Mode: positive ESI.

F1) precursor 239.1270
pk 52.0729 3, pk 57.0341 3, pk 59.0498 42 [C3H7O+], pk 69.8798 2, pk 72.9194 4, pk 89.0601 6 [C4H9O2+], pk 91.0546 4, pk 96.9990 4, pk 103.0754 4, pk 105.0336 100 [C7H5O+], pk 106.0367 3, pk 119.0858 4 [C9H11+], pk 148.8184 4, pk 149.0236 7, pk 149.0589 5 [C9H9O2+ loss of C4H10O2], pk 163.0748 89 [C10H11O2+ loss of C3H8O2]
Best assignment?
Likely formula C13H18O4 ([M+H]+, ion C13H19O4+). (p = 0.99). Elutes at 383 s.
Ranked candidates for C13H18O4 [M+H]+: 14% 2-[2-(2-methoxyethoxy)ethoxy]-1-phenylethanone, COCCOCCOCC(=O)c1ccccc1; 9% 1-(2-hydroxypropoxy)propan-2-yl benzoate, CC(O)COCC(C)OC(=O)c1ccccc1; 77% not listed

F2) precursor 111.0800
pk 55.0185 6 [C3H3O+ loss of C4H8], pk 55.0549 24 [C4H7+ loss of C3H4O], pk 67.0549 12 [C5H7+ loss of C2H4O], pk 69.0704 98 [C5H9+ loss of C2H2O], pk 70.9424 3, pk 72.9373 3, pk 75.0267 3, pk 79.9056 3, pk 83.0496 13 [C5H7O+ loss of C2H4], pk 83.0859 6 [C6H11+ loss of CO], pk 88.0045 20, pk 89.0016 2, pk 91.0548 13, pk 93.0701 31 [C7H9+ loss of H2O], pk 94.0658 3, pk 95.0495 11 [C6H7O+ loss of CH4], pk 97.0100 5, pk 111.0804 100 [precursor]
Which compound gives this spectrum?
Ion formula C7H11O+; adduct and structure open. (p = 0.99). Elutes at 382 s.

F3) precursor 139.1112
pk 55.0185 2, pk 56.9654 2, pk 65.8901 2, pk 67.0548 9 [C5H7+ loss of C4H8O], pk 69.0340 9 [C4H5O+ loss of C5H10], pk 69.0704 35 [C5H9+ loss of C4H6O], pk 79.0545 18 [C6H7+ loss of C3H8O], pk 81.0702 27 [C6H9+ loss of C3H6O], pk 83.0495 100 [C5H7O+ loss of C4H8], pk 83.0860 3, pk 84.9600 24, pk 90.9476 3, pk 91.0546 5 [C7H7+ loss of C2H8O], pk 93.0701 60 [C7H9+ loss of C2H6O], pk 95.0490 3, pk 95.0857 26 [C7H11+ loss of C2H4O], pk 95.8595 2, pk 97.0648 17 [C6H9O+ loss of C3H6], pk 98.9615 4, pk 102.0853 2, pk 102.9705 2, pk 105.0699 2, pk 111.0443 15, pk 111.0806 10 [C7H11O+ loss of C2H4], pk 111.1490 2, pk 116.9721 9, pk 121.0284 13, pk 121.0648 3, pk 121.1009 47 [C9H13+ loss of H2O], pk 123.1656 2, pk 139.1112 76 [precursor]
Identity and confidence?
Ion formula C9H15O+; adduct and structure open. (p = 1.00). Elutes at 382 s.

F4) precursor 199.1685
pk 55.0548 6 [C4H7+], pk 57.0706 1, pk 67.0548 2, pk 69.0704 100 [C5H9+], pk 70.0737 2, pk 72.0449 1, pk 74.0969 18, pk 79.0544 1, pk 81.0704 4 [C6H9+], pk 83.0860 8 [C6H11+], pk 90.0230 1, pk 93.0700 2, pk 95.0859 2, pk 97.0653 2, pk 97.1015 2, pk 100.0757 4, pk 107.0856 4, pk 109.1012 1, pk 111.0804 2, pk 111.1169 46 [C8H15+ loss of C4H8O2], pk 112.1203 2, pk 113.9637 1, pk 114.9716 2, pk 121.1015 4 [C9H13+ loss of C3H10O2], pk 123.0809 1, pk 123.1166 2, pk 128.9506 1, pk 135.9447 1, pk 148.8090 1, pk 153.1271 1, pk 158.9610 1, pk 163.1476 2, pk 181.0859 1, pk 181.1583 2
Which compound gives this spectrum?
Ion formula C12H23O2+; adduct and structure open. (p = 1.00). Elutes at 377 s.

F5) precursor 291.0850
pk 68.0463 3, pk 69.9251 3, pk 119.0855 4, pk 123.0440 42 [C7H7O2+], pk 139.0386 100 [C7H7O3+], pk 147.0440 17 [C9H7O2+], pk 161.0619 3, pk 165.0547 8 [C9H9O3+], pk 207.0648 12 [C11H11O4+ loss of C4H4O2], pk 249.8866 5, pk 267.8999 4
Identity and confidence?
C15H14O6, seen as [M+H]+. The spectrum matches epicatechin, Oc1cc(O)c2c(c1)OC(c1ccc(O)c(O)c1)C(O)C2 (MSI level 2). Could also be 3`,4,4`,5,7-Pentahydroxyflavan (Oc1cc(O)c2c(c1)OC(c1ccc(O)c(O)c1)CC2O). Compound class: Flavonoids. Elutes at 384 s.

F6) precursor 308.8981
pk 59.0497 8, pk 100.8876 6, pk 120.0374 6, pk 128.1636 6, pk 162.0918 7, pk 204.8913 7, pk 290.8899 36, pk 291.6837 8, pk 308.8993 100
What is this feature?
Unknown. Elutes at 377 s.

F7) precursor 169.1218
pk 56.0427 2, pk 67.0547 8 [C5H7+], pk 71.0498 3, pk 79.0548 5 [C6H7+ loss of C4H10O2], pk 81.0702 21 [C6H9+ loss of C4H8O2], pk 89.0724 2, pk 90.0634 3, pk 91.0545 5 [C7H7+ loss of C3H10O2], pk 93.0703 26 [C7H9+ loss of C3H8O2], pk 95.0495 3, pk 95.0859 16 [C7H11+ loss of C3H6O2], pk 96.9612 2, pk 99.0441 2, pk 99.0807 2, pk 105.0702 11 [C8H9+ loss of C2H8O2], pk 107.0857 100 [C8H11+ loss of C2H6O2], pk 108.0893 3, pk 109.0647 27 [C7H9O+ loss of C3H8O], pk 109.1013 30 [C8H13+ loss of C2H4O2], pk 111.0440 3, pk 111.0804 4, pk 123.0804 19 [C8H11O+ loss of C2H6O], pk 123.1166 37 [C9H15+ loss of CH2O2], pk 124.1197 3, pk 127.0761 2, pk 128.0196 2, pk 128.9509 11, pk 133.1010 18 [C10H13+ loss of 2 H2O], pk 141.0546 2, pk 141.0913 3, pk 151.0402 3, pk 151.0752 4, pk 151.1113 23 [C10H15O+ loss of H2O], pk 152.1154 2, pk 153.0327 2, pk 169.1221 12 [precursor]
Best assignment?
Likely formula C10H16O2 ([M+H]+, ion C10H17O2+). (p = 0.95). Elutes at 372 s.

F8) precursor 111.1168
pk 55.0184 3, pk 55.0549 27 [C4H7+ loss of C4H8], pk 56.0413 3, pk 67.0548 8 [C5H7+ loss of C3H8], pk 69.0705 100 [C5H9+ loss of C3H6], pk 70.9424 3, pk 81.0705 3, pk 83.0494 5, pk 88.0045 19, pk 89.0021 4, pk 91.0545 8, pk 93.0699 34, pk 95.0495 8
What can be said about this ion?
Ion formula C8H15+; adduct and structure open. (p = 1.00). Elutes at 385 s.

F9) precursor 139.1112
pk 55.0185 9 [C3H3O+ loss of C6H12], pk 55.0548 5 [C4H7+ loss of C5H8O], pk 56.9653 2, pk 57.9353 2, pk 67.0548 3, pk 69.0342 9 [C4H5O+ loss of C5H10], pk 69.0704 34 [C5H9+ loss of C4H6O], pk 79.0546 16 [C6H7+ loss of C3H8O], pk 80.0871 2, pk 81.0703 29 [C6H9+ loss of C3H6O], pk 83.0495 100 [C5H7O+ loss of C4H8], pk 84.8706 2, pk 84.9600 31, pk 90.9483 2, pk 91.0545 4, pk 93.0702 55 [C7H9+ loss of C2H6O], pk 94.0732 4, pk 95.0495 5 [C6H7O+ loss of C3H8], pk 95.0857 29 [C7H11+ loss of C2H4O], pk 97.0649 25 [C6H9O+ loss of C3H6], pk 98.9616 6, pk 99.0291 2, pk 109.0466 2, pk 111.0202 2, pk 111.0441 12, pk 111.0807 3, pk 111.9687 4, pk 116.9653 3, pk 116.9724 6, pk 121.0283 16, pk 121.0384 3, pk 121.1012 46 [C9H13+ loss of H2O], pk 122.1053 3, pk 139.1115 71 [precursor]
Annotation?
Ion formula C9H15O+; adduct and structure open. (p = 1.00). Elutes at 372 s.

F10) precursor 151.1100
pk 59.0498 14 [C3H7O+ loss of C7H8], pk 67.0546 2, pk 73.0652 100 [C4H9O+ loss of C6H6], pk 81.0703 7 [C6H9+ loss of C4H6O], pk 89.0600 62, pk 90.0231 1, pk 91.0545 6 [C7H7+ loss of C3H8O], pk 93.0702 14 [C7H9+ loss of C3H6O], pk 95.0493 1, pk 95.0856 3, pk 105.0701 6 [C8H9+ loss of C2H6O], pk 107.0856 36 [C8H11+ loss of C2H4O], pk 108.0894 1, pk 109.0648 32 [C7H9O+ loss of C3H6], pk 109.1011 9 [C8H13+ loss of C2H2O], pk 110.0680 1, pk 117.0909 16, pk 123.0799 11 [C8H11O+ loss of C2H4], pk 123.1167 5 [C9H15+ loss of CO], pk 132.9580 12, pk 133.1011 7 [C10H13+ loss of H2O], pk 133.9501 2, pk 135.1011 36, pk 151.1112 14 [precursor]
Which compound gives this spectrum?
Ion formula C10H15O+; adduct and structure open. (p = 0.92). Elutes at 376 s.

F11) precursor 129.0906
pk 53.0392 2, pk 55.0185 5 [C3H3O+ loss of C4H10O], pk 55.0549 61 [C4H7+ loss of C3H6O2], pk 55.9352 1, pk 56.0582 2, pk 57.0704 8 [C4H9+ loss of C3H4O2], pk 59.0497 17 [C3H7O+ loss of C4H6O], pk 67.0546 5 [C5H7+ loss of C2H6O2], pk 69.0339 2, pk 69.0704 100 [C5H9+ loss of C2H4O2], pk 70.0738 3, pk 70.9422 11, pk 70.9456 2, pk 71.0497 55 [C4H7O+ loss of C3H6O], pk 71.0860 3, pk 73.0652 25 [C4H9O+ loss of C3H4O], pk 74.0968 3, pk 83.0494 10 [C5H7O+ loss of C2H6O], pk 83.0859 71 [C6H11+ loss of CH2O2], pk 84.0448 3, pk 84.0889 3, pk 87.0805 3, pk 88.0759 33, pk 88.1125 9, pk 89.0602 2, pk 92.9000 2, pk 93.0702 10 [C7H9+ loss of 2 H2O], pk 101.0598 10 [C5H9O2+ loss of C2H4], pk 111.0442 4, pk 111.0805 41 [C7H11O+ loss of H2O], pk 111.1168 12, pk 111.9684 9, pk 113.9372 2, pk 113.9634 2, pk 122.0779 2, pk 129.0910 21 [precursor]
Annotation?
Likely formula C7H12O2 ([M+H]+, ion C7H13O2+). (p = 0.92). Elutes at 375 s.

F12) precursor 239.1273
pk 51.0566 2, pk 57.0704 2, pk 59.0498 42 [C3H7O+], pk 67.0404 2, pk 72.9191 2, pk 81.0700 3, pk 89.0600 4 [C4H9O2+], pk 91.0546 4 [C7H7+], pk 103.0755 12 [C5H11O2+], pk 105.0337 100 [C7H5O+], pk 117.9591 4, pk 119.0856 3, pk 133.0860 4, pk 149.0225 3, pk 163.0750 79 [C10H11O2+ loss of C3H8O2], pk 169.0259 3, pk 195.1231 4
Best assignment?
Likely formula C13H18O4 ([M+H]+, ion C13H19O4+). (p = 0.99). Elutes at 372 s.
Ranked candidates for C13H18O4 [M+H]+: 14% 2-[2-(2-methoxyethoxy)ethoxy]-1-phenylethanone, COCCOCCOCC(=O)c1ccccc1; 9% 1-(2-hydroxypropoxy)propan-2-yl benzoate, CC(O)COCC(C)OC(=O)c1ccccc1; 77% not listed

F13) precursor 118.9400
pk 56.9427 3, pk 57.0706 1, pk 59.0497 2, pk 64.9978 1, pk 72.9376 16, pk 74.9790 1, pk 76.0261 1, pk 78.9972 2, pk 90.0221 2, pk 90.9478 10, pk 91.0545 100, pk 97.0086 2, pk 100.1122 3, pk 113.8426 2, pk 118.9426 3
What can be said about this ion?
Unassigned. Elutes at 381 s.

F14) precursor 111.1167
pk 50.9200 4, pk 54.9247 3, pk 55.0548 28 [C4H7+ loss of C4H8], pk 67.0547 5 [C5H7+ loss of C3H8], pk 69.0704 100 [C5H9+ loss of C3H6], pk 83.0857 5 [C6H11+ loss of C2H4], pk 88.0048 7, pk 91.0547 10, pk 93.0701 32, pk 95.0496 6, pk 97.0096 6
Which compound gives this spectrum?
Ion formula C8H15+; adduct and structure open. (p = 1.00). Elutes at 375 s.

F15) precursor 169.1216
pk 57.0703 2, pk 67.0548 10 [C5H7+], pk 69.0704 3, pk 69.9945 2, pk 71.0498 5 [C4H7O+ loss of C6H10O], pk 79.0548 6 [C6H7+ loss of C4H10O2], pk 81.0704 33 [C6H9+ loss of C4H8O2], pk 89.0599 3, pk 91.0545 4 [C7H7+ loss of C3H10O2], pk 93.0701 40 [C7H9+ loss of C3H8O2], pk 95.0859 21 [C7H11+ loss of C3H6O2], pk 96.9607 2, pk 105.0700 5 [C8H9+ loss of C2H8O2], pk 107.0857 100 [C8H11+ loss of C2H6O2], pk 108.0895 5, pk 109.0648 26 [C7H9O+ loss of C3H8O], pk 109.1012 28 [C8H13+ loss of C2H4O2], pk 110.0086 2, pk 111.0442 4, pk 111.0809 5 [C7H11O+ loss of C3H6O], pk 123.0803 25 [C8H11O+ loss of C2H6O], pk 123.1166 41 [C9H15+ loss of CH2O2], pk 125.0963 4, pk 127.0743 3, pk 128.9508 14, pk 132.9585 3, pk 133.1012 22 [C10H13+ loss of 2 H2O], pk 134.1038 3, pk 141.0545 3, pk 141.0902 4, pk 148.8186 4, pk 151.0756 10, pk 151.1117 26 [C10H15O+ loss of H2O], pk 169.1227 11 [precursor]
Identity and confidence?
Likely formula C10H16O2 ([M+H]+, ion C10H17O2+). (p = 0.95). Elutes at 384 s.

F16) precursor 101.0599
pk 53.0392 7 [C4H5+ loss of CH4O2], pk 55.0550 96 [C4H7+ loss of CH2O2], pk 59.0498 46 [C3H7O+ loss of C2H2O], pk 60.0449 4, pk 74.0606 23, pk 74.0969 18, pk 83.0496 100 [C5H7O+ loss of H2O], pk 101.0600 100 [precursor]
Identity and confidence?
Likely formula C5H8O2 ([M+H]+, ion C5H9O2+). (p = 0.99). Elutes at 380 s.
Ranked candidates for C5H8O2 [M+H]+: 35% Acetylacetone, CC(=O)CC(C)=O; 10% 4-Oxopentanal, CC(=O)CCC=O; 9% Glutaraldehyde, O=CCCCC=O; 46% not listed

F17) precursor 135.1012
pk 55.0548 2, pk 59.0498 3, pk 70.9423 2, pk 73.0653 100 [C4H9O+ loss of C2H6O2], pk 74.0686 3, pk 88.9526 2, pk 89.0600 22 [C4H9O2+ loss of C2H6O], pk 91.0546 2, pk 95.0495 4, pk 107.0490 7, pk 107.0857 2, pk 117.0910 2
Annotation?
Ion formula C6H15O3+; adduct and structure open. (p = 1.00). Elutes at 378 s.

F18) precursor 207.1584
pk 57.0343 2, pk 59.0498 20 [C3H7O+], pk 72.9376 10, pk 73.0653 100 [C4H9O+], pk 74.0688 3, pk 80.1045 1, pk 89.0601 1, pk 90.9480 16, pk 91.9719 1, pk 95.0854 1, pk 101.0598 2, pk 115.8444 1, pk 116.9638 5, pk 148.8096 1, pk 148.8230 1, pk 160.9893 5, pk 179.0002 9, pk 188.9157 6, pk 189.1637 2
What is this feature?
Likely formula C10H22O4 ([M+H]+, ion C10H23O4+). Class: Organooxygen compounds. (p = 0.97). Elutes at 382 s.
Ranked candidates for C10H22O4 [M+H]+: 42% COCC(C)OCC(C)OCC(C)O; 8% 2-[2-(2-methoxypropoxy)propoxy]propan-1-ol, COC(C)COC(C)COC(C)CO; 4% 1-[2-(2-methoxypropoxy)propoxy]propan-2-ol, COC(C)COC(C)COCC(C)O; 3% 1-[2-(1-methoxypropan-2-yloxy)propoxy]propan-2-ol, COCC(C)OC(C)COCC(C)O; 3% 1-[1-(2-methoxypropoxy)propan-2-yloxy]propan-2-ol, COC(C)COCC(C)OCC(C)O; 40% not listed

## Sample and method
Organisms in the study include: Bacteria, Fungi
MS platform: Q Exactive Plus
Run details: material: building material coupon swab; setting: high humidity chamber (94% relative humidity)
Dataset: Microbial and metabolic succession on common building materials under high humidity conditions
